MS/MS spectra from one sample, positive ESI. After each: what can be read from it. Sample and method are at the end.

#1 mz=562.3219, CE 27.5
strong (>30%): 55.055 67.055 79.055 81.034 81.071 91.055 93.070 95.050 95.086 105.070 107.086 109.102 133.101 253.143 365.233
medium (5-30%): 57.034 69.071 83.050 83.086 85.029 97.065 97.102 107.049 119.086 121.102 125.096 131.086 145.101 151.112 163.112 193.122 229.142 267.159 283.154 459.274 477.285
Ion C27H48NO11+, likely [M+NH4]+ of C27H44O11; structure open.
Peak assignments: 55.055 C4H7+; 57.034 C3H5O+; 67.055 C5H7+; 69.071 C5H9+; 79.055 C6H7+; 81.034 C5H5O+; 81.071 C6H9+; 83.050 C5H7O+; 83.086 C6H11+; 85.029 C4H5O2+; 91.055 C7H7+; 93.070 C7H9+; 95.050 C6H7O+; 95.086 C7H11+; 97.065 C6H9O+; 97.102 C7H13+; 105.070 C8H9+; 107.049 C7H7O+; 107.086 C8H11+; 109.102 C8H13+; 119.086 C9H11+; 121.102 C9H13+; 125.096 C8H13O+; 131.086 C10H11+; 133.101 C10H13+; 145.101 C11H13+; 151.112 C10H15O+; 163.112 C11H15O+; 193.122 C12H17O2+; 253.143 C14H21O4+; 267.159 C15H23O4+; 283.154 C15H23O5+; 365.233 C21H33O5+

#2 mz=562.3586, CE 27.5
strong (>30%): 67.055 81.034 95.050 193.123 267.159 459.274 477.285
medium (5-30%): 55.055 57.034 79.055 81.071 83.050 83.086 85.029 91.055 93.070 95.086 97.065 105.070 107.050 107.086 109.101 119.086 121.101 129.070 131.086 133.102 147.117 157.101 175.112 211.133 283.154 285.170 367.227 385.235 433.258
Ion C28H52NO10+, likely [M+NH4]+ of C28H48O10; structure open.
Peak assignments: 55.055 C4H7+; 57.034 C3H5O+; 67.055 C5H7+; 79.055 C6H7+; 81.034 C5H5O+; 81.071 C6H9+; 83.050 C5H7O+; 83.086 C6H11+; 85.029 C4H5O2+; 91.055 C7H7+; 93.070 C7H9+; 95.050 C6H7O+; 95.086 C7H11+; 97.065 C6H9O+; 105.070 C8H9+; 107.050 C7H7O+; 107.086 C8H11+; 109.101 C8H13+; 119.086 C9H11+; 121.101 C9H13+; 129.070 C10H9+; 131.086 C10H11+; 133.102 C10H13+; 147.117 C11H15+; 157.101 C12H13+; 175.112 C12H15O+; 193.123 C12H17O2+; 211.133 C12H19O3+; 267.159 C15H23O4+; 283.154 C15H23O5+; 285.170 C15H25O5+; 433.258 C25H37O6+; 459.274 C27H39O6+; 477.285 C27H41O7+ (loss of CH11NO3)

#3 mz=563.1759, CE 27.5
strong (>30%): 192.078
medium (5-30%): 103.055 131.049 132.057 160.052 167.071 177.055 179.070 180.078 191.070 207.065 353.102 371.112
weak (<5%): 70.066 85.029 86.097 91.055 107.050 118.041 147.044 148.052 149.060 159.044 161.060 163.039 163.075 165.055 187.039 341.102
Ion C27H31O13+, likely [M+H]+ of C27H30O13; structure open.
Peak assignments: 103.055 C8H7+; 131.049 C9H7O+; 132.057 C9H8O+•; 160.052 C10H8O2+•; 167.071 C9H11O3+; 177.055 C10H9O3+; 179.070 C10H11O3+; 187.039 C11H7O3+; 191.070 C11H11O3+; 192.078 C11H12O3+•; 207.065 C11H11O4+; 341.102 C19H17O6+; 353.102 C20H17O6+

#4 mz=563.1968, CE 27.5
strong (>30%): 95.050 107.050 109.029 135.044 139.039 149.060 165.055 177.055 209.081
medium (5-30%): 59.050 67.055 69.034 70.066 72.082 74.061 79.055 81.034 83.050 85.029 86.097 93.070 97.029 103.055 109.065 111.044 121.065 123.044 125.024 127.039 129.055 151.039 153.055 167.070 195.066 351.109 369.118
Formula only (level 4): C24H34O15, [M+H]+.
Peak assignments: 59.050 C3H7O+; 67.055 C5H7+; 69.034 C4H5O+; 79.055 C6H7+; 81.034 C5H5O+; 83.050 C5H7O+; 85.029 C4H5O2+; 93.070 C7H9+; 95.050 C6H7O+; 97.029 C5H5O2+; 103.055 C8H7+; 107.050 C7H7O+; 109.029 C6H5O2+; 109.065 C7H9O+; 111.044 C6H7O2+; 121.065 C8H9O+; 123.044 C7H7O2+; 125.024 C6H5O3+; 127.039 C6H7O3+; 129.055 C6H9O3+; 135.044 C8H7O2+; 139.039 C7H7O3+; 149.060 C9H9O2+; 151.039 C8H7O3+; 153.055 C8H9O3+; 165.055 C9H9O3+; 167.070 C9H11O3+; 177.055 C10H9O3+; 195.066 C10H11O4+; 209.081 C11H13O4+; 351.109 C17H19O8+; 369.118 C17H21O9+

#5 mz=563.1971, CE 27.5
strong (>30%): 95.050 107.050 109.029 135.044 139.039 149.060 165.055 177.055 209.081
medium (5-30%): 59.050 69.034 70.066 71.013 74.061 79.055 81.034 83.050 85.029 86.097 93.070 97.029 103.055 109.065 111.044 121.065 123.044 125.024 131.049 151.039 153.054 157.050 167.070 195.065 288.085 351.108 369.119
Ion C24H35O15+; neutral C24H34O15, RDBE 8; structure open.
Peak assignments: 59.050 C3H7O+; 69.034 C4H5O+; 71.013 C3H3O2+; 79.055 C6H7+; 81.034 C5H5O+; 83.050 C5H7O+; 85.029 C4H5O2+; 93.070 C7H9+; 95.050 C6H7O+; 97.029 C5H5O2+; 103.055 C8H7+; 107.050 C7H7O+; 109.029 C6H5O2+; 109.065 C7H9O+; 111.044 C6H7O2+; 121.065 C8H9O+; 123.044 C7H7O2+; 125.024 C6H5O3+; 131.049 C9H7O+; 135.044 C8H7O2+; 139.039 C7H7O3+; 149.060 C9H9O2+; 151.039 C8H7O3+; 153.054 C8H9O3+; 157.050 C7H9O4+; 165.055 C9H9O3+; 167.070 C9H11O3+; 177.055 C10H9O3+; 195.065 C10H11O4+; 209.081 C11H13O4+; 351.108 C17H19O8+; 369.119 C17H21O9+

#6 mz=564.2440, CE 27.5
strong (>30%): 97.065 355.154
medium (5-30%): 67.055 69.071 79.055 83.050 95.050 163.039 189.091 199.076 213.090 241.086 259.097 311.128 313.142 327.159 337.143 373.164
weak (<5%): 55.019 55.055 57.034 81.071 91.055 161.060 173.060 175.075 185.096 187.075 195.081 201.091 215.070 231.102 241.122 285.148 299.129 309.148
Ion C28H38NO11+, likely [M+NH4]+ of C28H34O11; structure open.
Peak assignments: 67.055 C5H7+; 69.071 C5H9+; 79.055 C6H7+; 83.050 C5H7O+; 95.050 C6H7O+; 97.065 C6H9O+; 161.060 C10H9O2+; 163.039 C9H7O3+; 189.091 C12H13O2+; 195.081 C14H11O+; 199.076 C13H11O2+; 215.070 C13H11O3+; 241.086 C15H13O3+; 241.122 C16H17O2+; 259.097 C15H15O4+; 299.129 C18H19O4+; 311.128 C19H19O4+; 327.159 C20H23O4+; 355.154 C21H23O5+; 373.164 C21H25O6+

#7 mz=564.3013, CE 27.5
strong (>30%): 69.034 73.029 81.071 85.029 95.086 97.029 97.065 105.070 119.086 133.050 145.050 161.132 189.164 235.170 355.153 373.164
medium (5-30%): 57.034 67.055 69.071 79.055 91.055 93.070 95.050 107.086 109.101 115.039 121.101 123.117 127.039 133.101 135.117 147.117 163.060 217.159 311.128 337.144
Ion C26H46NO12+, likely [M+NH4]+ of C26H42O12; structure open.
Peak assignments: 57.034 C3H5O+; 67.055 C5H7+; 69.034 C4H5O+; 69.071 C5H9+; 73.029 C3H5O2+; 79.055 C6H7+; 81.071 C6H9+; 85.029 C4H5O2+; 91.055 C7H7+; 93.070 C7H9+; 95.050 C6H7O+; 95.086 C7H11+; 97.029 C5H5O2+; 97.065 C6H9O+; 105.070 C8H9+; 107.086 C8H11+; 109.101 C8H13+; 115.039 C5H7O3+; 119.086 C9H11+; 121.101 C9H13+; 123.117 C9H15+; 127.039 C6H7O3+; 133.050 C5H9O4+; 133.101 C10H13+; 135.117 C10H15+; 145.050 C6H9O4+; 147.117 C11H15+; 161.132 C12H17+; 163.060 C6H11O5+; 189.164 C14H21+; 217.159 C15H21O+; 235.170 C15H23O2+

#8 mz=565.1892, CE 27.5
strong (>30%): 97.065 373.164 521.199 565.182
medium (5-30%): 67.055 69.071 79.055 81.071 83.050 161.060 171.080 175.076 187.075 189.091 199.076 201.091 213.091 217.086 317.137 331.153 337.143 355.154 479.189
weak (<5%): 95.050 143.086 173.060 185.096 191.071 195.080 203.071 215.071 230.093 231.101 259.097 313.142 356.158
No annotation.

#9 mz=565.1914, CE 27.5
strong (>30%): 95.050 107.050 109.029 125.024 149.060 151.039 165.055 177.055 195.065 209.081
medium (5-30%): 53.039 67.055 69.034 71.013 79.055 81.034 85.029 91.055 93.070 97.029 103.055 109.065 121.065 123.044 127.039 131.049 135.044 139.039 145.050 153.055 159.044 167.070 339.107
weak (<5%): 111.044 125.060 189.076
The ion is C27H33O13+.
Peak assignments: 53.039 C4H5+; 67.055 C5H7+; 69.034 C4H5O+; 71.013 C3H3O2+; 79.055 C6H7+; 81.034 C5H5O+; 85.029 C4H5O2+; 91.055 C7H7+; 93.070 C7H9+; 95.050 C6H7O+; 97.029 C5H5O2+; 103.055 C8H7+; 107.050 C7H7O+; 109.029 C6H5O2+; 109.065 C7H9O+; 111.044 C6H7O2+; 121.065 C8H9O+; 123.044 C7H7O2+; 125.024 C6H5O3+; 125.060 C7H9O2+; 127.039 C6H7O3+; 131.049 C9H7O+; 135.044 C8H7O2+; 139.039 C7H7O3+; 145.050 C6H9O4+; 149.060 C9H9O2+; 151.039 C8H7O3+; 153.055 C8H9O3+; 159.044 C10H7O2+; 165.055 C9H9O3+; 167.070 C9H11O3+; 177.055 C10H9O3+; 189.076 C8H13O5+; 195.065 C10H11O4+; 209.081 C11H13O4+

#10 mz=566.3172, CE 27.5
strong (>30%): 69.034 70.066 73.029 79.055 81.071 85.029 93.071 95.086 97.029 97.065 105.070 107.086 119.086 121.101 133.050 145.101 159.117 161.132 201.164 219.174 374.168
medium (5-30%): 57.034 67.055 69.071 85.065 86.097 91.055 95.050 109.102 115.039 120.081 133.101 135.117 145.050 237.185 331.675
The ion is C26H48NO12+.
Peak assignments: 57.034 C3H5O+; 67.055 C5H7+; 69.034 C4H5O+; 69.071 C5H9+; 73.029 C3H5O2+; 79.055 C6H7+; 81.071 C6H9+; 85.029 C4H5O2+; 85.065 C5H9O+; 91.055 C7H7+; 93.071 C7H9+; 95.050 C6H7O+; 95.086 C7H11+; 97.029 C5H5O2+; 97.065 C6H9O+; 105.070 C8H9+; 107.086 C8H11+; 109.102 C8H13+; 115.039 C5H7O3+; 119.086 C9H11+; 121.101 C9H13+; 133.050 C5H9O4+; 133.101 C10H13+; 135.117 C10H15+; 145.050 C6H9O4+; 145.101 C11H13+; 159.117 C12H15+; 161.132 C12H17+; 201.164 C15H21+; 219.174 C15H23O+; 237.185 C15H25O2+

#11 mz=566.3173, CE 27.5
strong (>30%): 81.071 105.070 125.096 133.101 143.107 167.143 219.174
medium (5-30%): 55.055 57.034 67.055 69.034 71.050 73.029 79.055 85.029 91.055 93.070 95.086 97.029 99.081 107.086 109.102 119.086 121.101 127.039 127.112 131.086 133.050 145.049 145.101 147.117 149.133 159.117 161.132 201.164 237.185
Ion C26H48NO12+, likely [M+NH4]+ of C26H44O12; structure open.
Peak assignments: 55.055 C4H7+; 57.034 C3H5O+; 67.055 C5H7+; 69.034 C4H5O+; 71.050 C4H7O+; 73.029 C3H5O2+; 79.055 C6H7+; 81.071 C6H9+; 85.029 C4H5O2+; 91.055 C7H7+; 93.070 C7H9+; 95.086 C7H11+; 97.029 C5H5O2+; 99.081 C6H11O+; 105.070 C8H9+; 107.086 C8H11+; 109.102 C8H13+; 119.086 C9H11+; 121.101 C9H13+; 125.096 C8H13O+; 127.039 C6H7O3+; 127.112 C8H15O+; 131.086 C10H11+; 133.050 C5H9O4+; 133.101 C10H13+; 143.107 C8H15O2+; 145.049 C6H9O4+; 145.101 C11H13+; 147.117 C11H15+; 149.133 C11H17+; 159.117 C12H15+; 161.132 C12H17+; 167.143 C11H19O+; 201.164 C15H21+; 219.174 C15H23O+; 237.185 C15H25O2+

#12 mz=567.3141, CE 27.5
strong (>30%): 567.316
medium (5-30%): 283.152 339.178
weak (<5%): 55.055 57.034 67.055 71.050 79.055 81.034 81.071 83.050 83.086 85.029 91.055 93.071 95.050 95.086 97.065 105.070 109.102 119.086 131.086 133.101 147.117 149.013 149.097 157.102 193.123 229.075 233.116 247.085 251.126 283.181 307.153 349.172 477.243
Ion C28H48NaO10+, likely [M+Na]+ of C28H48O10; structure open.
Peak assignments: 55.055 C4H7+; 57.034 C3H5O+; 67.055 C5H7+; 71.050 C4H7O+; 79.055 C6H7+; 81.034 C5H5O+; 81.071 C6H9+; 83.050 C5H7O+; 83.086 C6H11+; 85.029 C4H5O2+; 91.055 C7H7+; 93.071 C7H9+; 95.050 C6H7O+; 95.086 C7H11+; 97.065 C6H9O+; 105.070 C8H9+; 109.102 C8H13+; 119.086 C9H11+; 131.086 C10H11+; 133.101 C10H13+; 147.117 C11H15+; 149.097 C10H13O+; 157.102 C12H13+; 193.123 C12H17O2+; 233.116 C12H18NaO3+; 251.126 C12H20NaO4+; 283.152 C13H24NaO5+; 307.153 C15H24NaO5+; 339.178 C16H28NaO6+; 567.316 precursor

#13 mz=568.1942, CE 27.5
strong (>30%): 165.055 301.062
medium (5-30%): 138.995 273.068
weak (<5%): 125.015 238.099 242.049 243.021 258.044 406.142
The ion is C27H35ClNO10+. Likely class: Benzene and substituted derivatives.
Peak assignments: 138.995 C7H4ClO+; 165.055 C9H9O3+; 273.068 C16H14ClO2+; 301.062 C17H14ClO3+; 406.142 C21H25ClNO5+

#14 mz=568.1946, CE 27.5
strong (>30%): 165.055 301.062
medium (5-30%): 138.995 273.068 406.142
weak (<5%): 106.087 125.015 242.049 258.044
The ion is C27H35ClNO10+. Likely class: Benzene and substituted derivatives.
Peak assignments: 138.995 C7H4ClO+; 165.055 C9H9O3+; 273.068 C16H14ClO2+; 301.062 C17H14ClO3+; 406.142 C21H25ClNO5+

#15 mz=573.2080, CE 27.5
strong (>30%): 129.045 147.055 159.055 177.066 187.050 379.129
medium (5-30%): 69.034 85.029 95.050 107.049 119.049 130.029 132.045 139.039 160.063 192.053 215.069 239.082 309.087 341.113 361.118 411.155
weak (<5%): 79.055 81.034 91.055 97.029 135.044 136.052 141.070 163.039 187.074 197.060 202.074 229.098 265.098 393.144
Ion C28H33N2O11+, likely [M+H]+ of C28H32N2O11; structure open. Likely class: Prenol lipids.
Peak assignments: 69.034 C4H5O+; 85.029 C4H5O2+; 91.055 C7H7+; 95.050 C6H7O+; 97.029 C5H5O2+; 107.049 C7H7O+; 119.049 C8H7O+; 129.045 C8H5N2+; 132.045 C8H6NO+; 135.044 C8H7O2+; 139.039 C7H7O3+; 141.070 C11H9+; 147.055 C8H7N2O+; 159.055 C9H7N2O+; 160.063 C9H8N2O+•; 163.039 C9H7O3+; 177.066 C9H9N2O2+; 187.050 C10H7N2O2+; 197.060 C13H9O2+; 239.082 C14H11N2O2+; 265.098 C16H13N2O2+; 309.087 C17H13N2O4+; 341.113 C18H17N2O5+; 379.129 C21H19N2O5+; 411.155 C22H23N2O6+

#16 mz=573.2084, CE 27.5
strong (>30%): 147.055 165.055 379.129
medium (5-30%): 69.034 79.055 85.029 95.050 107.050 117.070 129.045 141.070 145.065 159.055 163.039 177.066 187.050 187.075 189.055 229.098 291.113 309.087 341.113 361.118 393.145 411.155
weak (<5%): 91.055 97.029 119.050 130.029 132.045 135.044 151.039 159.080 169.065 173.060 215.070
Ion C28H33N2O11+, likely [M+H]+ of C28H32N2O11; structure open. Likely class: Prenol lipids.
Peak assignments: 69.034 C4H5O+; 79.055 C6H7+; 85.029 C4H5O2+; 91.055 C7H7+; 95.050 C6H7O+; 97.029 C5H5O2+; 107.050 C7H7O+; 117.070 C9H9+; 119.050 C8H7O+; 129.045 C8H5N2+; 132.045 C8H6NO+; 135.044 C8H7O2+; 141.070 C11H9+; 145.065 C10H9O+; 147.055 C8H7N2O+; 151.039 C8H7O3+; 159.055 C9H7N2O+; 159.080 C11H11O+; 163.039 C9H7O3+; 165.055 C9H9O3+; 169.065 C12H9O+; 173.060 C11H9O2+; 177.066 C9H9N2O2+; 187.050 C10H7N2O2+; 187.075 C12H11O2+; 215.070 C13H11O3+; 229.098 C13H13N2O2+; 291.113 C18H15N2O2+; 309.087 C17H13N2O4+; 341.113 C18H17N2O5+; 361.118 C21H17N2O4+; 379.129 C21H19N2O5+; 393.145 C22H21N2O5+; 411.155 C22H23N2O6+

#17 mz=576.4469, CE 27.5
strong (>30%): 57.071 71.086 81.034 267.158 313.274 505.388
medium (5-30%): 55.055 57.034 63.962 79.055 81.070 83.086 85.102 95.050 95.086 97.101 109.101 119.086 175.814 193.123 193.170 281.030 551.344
Ion C31H62NO8+, likely [M+NH4]+ of C31H58O8; structure open.
Peak assignments: 55.055 C4H7+; 57.034 C3H5O+; 57.071 C4H9+; 71.086 C5H11+; 79.055 C6H7+; 81.034 C5H5O+; 81.070 C6H9+; 83.086 C6H11+; 85.102 C6H13+; 95.050 C6H7O+; 95.086 C7H11+; 97.101 C7H13+; 109.101 C8H13+; 119.086 C9H11+; 193.123 C12H17O2+; 313.274 C19H37O3+

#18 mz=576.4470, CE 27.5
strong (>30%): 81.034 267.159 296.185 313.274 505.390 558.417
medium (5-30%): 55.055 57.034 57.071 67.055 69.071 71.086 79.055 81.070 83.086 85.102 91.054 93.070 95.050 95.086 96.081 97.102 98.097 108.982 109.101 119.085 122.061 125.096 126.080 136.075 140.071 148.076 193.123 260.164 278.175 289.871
Ion C31H62NO8+, likely [M+NH4]+ of C31H58O8; structure open.
Peak assignments: 55.055 C4H7+; 57.034 C3H5O+; 57.071 C4H9+; 67.055 C5H7+; 69.071 C5H9+; 71.086 C5H11+; 79.055 C6H7+; 81.034 C5H5O+; 81.070 C6H9+; 83.086 C6H11+; 85.102 C6H13+; 91.054 C7H7+; 93.070 C7H9+; 95.050 C6H7O+; 95.086 C7H11+; 97.102 C7H13+; 109.101 C8H13+; 119.085 C9H11+; 125.096 C8H13O+; 193.123 C12H17O2+; 267.159 C15H23O4+; 278.175 C16H24NO3+; 313.274 C19H37O3+; 505.390 C31H53O5+ (loss of H9NO3)

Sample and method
Study organism: Hydrangea macrophylla
Mass spectrometer: Q Exactive
Study: Reference metabolome of Hydrangea macrophylla, several tissues, redundant spectra removed
